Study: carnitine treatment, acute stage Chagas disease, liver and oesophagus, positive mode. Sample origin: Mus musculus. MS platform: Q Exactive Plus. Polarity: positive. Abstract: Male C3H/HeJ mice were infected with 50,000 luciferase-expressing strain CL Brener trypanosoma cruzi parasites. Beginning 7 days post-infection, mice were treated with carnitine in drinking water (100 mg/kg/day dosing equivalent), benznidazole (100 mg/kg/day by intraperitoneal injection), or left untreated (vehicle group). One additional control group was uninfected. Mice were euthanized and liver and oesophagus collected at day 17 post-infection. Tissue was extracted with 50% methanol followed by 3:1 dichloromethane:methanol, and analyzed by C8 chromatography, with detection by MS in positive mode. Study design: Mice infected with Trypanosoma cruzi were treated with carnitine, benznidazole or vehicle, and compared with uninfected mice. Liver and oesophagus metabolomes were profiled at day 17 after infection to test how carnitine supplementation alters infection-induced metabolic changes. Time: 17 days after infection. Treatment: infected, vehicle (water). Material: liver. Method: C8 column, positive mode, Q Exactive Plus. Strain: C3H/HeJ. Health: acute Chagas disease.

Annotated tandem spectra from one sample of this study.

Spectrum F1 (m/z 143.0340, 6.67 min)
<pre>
53.039,6 C4H5+
55.019,4 C3H3O+
56.943,10
57.034,5 C3H5O+
69.034,2
70.066,5
71.050,30 C4H7O+
72.938,8
81.034,9 C5H5O+
84.960,3
85.029,4 C4H5O2+
90.948,3
98.060,10
98.097,3
99.044,100 C5H7O2+
113.964,18
121.966,2
122.019,5
127.039,23
131.974,3
143.034,39 precursor
</pre>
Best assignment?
Composition C6H7O4+; not identified further. (p = 0.98)

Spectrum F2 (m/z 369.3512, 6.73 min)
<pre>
55.055,13 C4H7+
57.071,13 C4H9+
67.055,23 C5H7+
69.070,19 C5H9+
71.086,9 C5H11+
79.055,10 C6H7+
81.070,44 C6H9+
83.086,18 C6H11+
91.055,12 C7H7+
93.070,18 C7H9+
95.086,43 C7H11+
97.101,13 C7H13+
105.070,24 C8H9+
107.086,21 C8H11+
109.101,40 C8H13+
119.086,19 C9H11+
121.101,15 C9H13+
123.117,13 C9H15+
133.101,16 C10H13+
135.117,29 C10H15+
147.117,50 C11H15+
149.132,12 C11H17+
161.132,39 C12H17+
175.148,18 C13H19+
189.164,8 C14H21+
215.179,9 C16H23+
243.210,7 C18H27+
369.351,100 precursor
</pre>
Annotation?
Composition C27H45+; not identified further. Class: Steroids and steroid derivatives. (p = 1.00)

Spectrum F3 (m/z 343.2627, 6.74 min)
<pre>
67.055,31 C5H7+
69.070,14 C5H9+
79.055,21 C6H7+
81.070,32 C6H9+
91.055,37 C7H7+
93.070,37 C7H9+
95.086,28 C7H11+
105.070,29 C8H9+
107.086,28 C8H11+
109.101,19 C8H13+
117.070,20 C9H9+
119.086,28 C9H11+
121.101,25 C9H13+
131.085,30 C10H11+
133.101,26 C10H13+
135.117,14 C10H15+
145.101,22 C11H13+
147.116,17 C11H15+
159.117,16 C12H15+
161.132,17 C12H17+
173.132,17 C13H17+
175.148,12 C13H19+
187.148,12 C14H19+
269.225,13 C20H29+
293.226,14 C22H29+
311.237,19 C22H31O+
341.305,13
343.262,100 precursor
</pre>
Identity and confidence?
Composition C23H35O2+; not identified further. Class: Fatty Acyls. (p = 1.00)

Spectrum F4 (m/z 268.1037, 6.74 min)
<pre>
55.055,8 C4H7+
55.935,5
56.965,5
57.071,11 C4H9+
67.055,12 C5H7+
69.070,12 C5H9+
71.086,5 C5H11+
79.055,7 C6H7+
81.070,16 C6H9+
83.086,6 C6H11+
84.960,5
91.055,5 C7H7+
93.070,7 C7H9+
95.086,17 C7H11+
97.102,5 C7H13+
107.086,5
109.101,6
119.085,5
121.101,5
136.062,100 C5H6N5+
137.065,4
216.891,4
219.018,6
243.966,4
244.885,7
245.046,5
251.201,5
268.100,8
</pre>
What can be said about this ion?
Ion formula probably C10H14N5O4+. Class: Purine nucleosides. (p = 0.84).
Structure candidates for C10H13N5O4 [M+H]+, most likely first: Adenosine, Nc1ncnc2c1ncn2C1OC(CO)C(O)C1O 11%; 2-(hydroxymethyl)-5-(2-imino-1H-purin-9-yl)oxolane-3,4-diol, N=c1nc2c(c[nH]1)ncn2C1OC(CO)C(O)C1O 7%; something else 82%

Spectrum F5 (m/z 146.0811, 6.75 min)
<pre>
53.039,7 C4H5+
55.019,4
57.034,4
71.050,33 C4H7O+
81.034,11 C5H5O+
85.029,5 C4H5O2+
98.060,2
99.044,100 C5H7O2+
100.048,7
121.967,2
122.020,4
127.039,20
128.043,2
128.071,2
146.081,3 precursor
</pre>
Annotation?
Composition C6H12NO3+; not identified further. (p = 0.94)

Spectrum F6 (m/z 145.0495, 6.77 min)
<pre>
53.039,7 C4H5+
55.019,5 C3H3O+
57.034,5 C3H5O+
70.066,3
71.050,35 C4H7O+
81.034,11 C5H5O+
84.960,3
85.029,4 C4H5O2+
98.060,4
99.044,100 C5H7O2+
100.048,7
122.019,4
127.039,21 C6H7O3+
143.033,2
145.049,15 precursor
</pre>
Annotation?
Composition C6H9O4+; not identified further. (p = 1.00)

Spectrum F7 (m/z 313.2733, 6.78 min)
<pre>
55.055,13 C4H7+
57.034,20 C3H5O+
57.071,52 C4H9+
67.055,21 C5H7+
69.070,19 C5H9+
71.059,11
71.086,35 C5H11+
79.055,4
81.070,35 C6H9+
83.086,17 C6H11+
84.960,23
85.102,19 C6H13+
91.055,100 C7H7+
92.058,5
93.070,11 C7H9+
95.086,28 C7H11+
97.065,4 C6H9O+
97.102,11 C7H13+
105.070,5 C8H9+
109.101,18 C8H13+
123.117,4
135.117,4
149.023,36
188.924,6
248.900,6
260.932,11
288.929,19
313.273,94 precursor
</pre>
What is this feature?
Composition C19H37O3+; not identified further. (p = 1.00)

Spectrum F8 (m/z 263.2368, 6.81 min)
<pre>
55.055,27 C4H7+
57.071,23 C4H9+
67.055,80 C5H7+
69.071,33 C5H9+
79.055,29 C6H7+
81.070,100 C6H9+
83.086,19 C6H11+
84.960,16
91.055,28 C7H7+
93.070,33 C7H9+
95.086,85 C7H11+
97.102,16 C7H13+
105.070,28 C8H9+
107.086,22 C8H11+
109.101,47 C8H13+
119.085,26 C9H11+
121.101,31 C9H13+
123.117,20 C9H15+
133.101,31 C10H13+
135.117,23 C10H15+
147.116,19 C11H15+
149.133,14 C11H17+
161.132,13 C12H17+
198.969,33
216.980,19
221.985,30
245.226,57 C18H29+
263.236,91 precursor
</pre>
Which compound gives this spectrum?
Composition C18H31O+; not identified further. Class: Fatty Acyls. (p = 1.00)
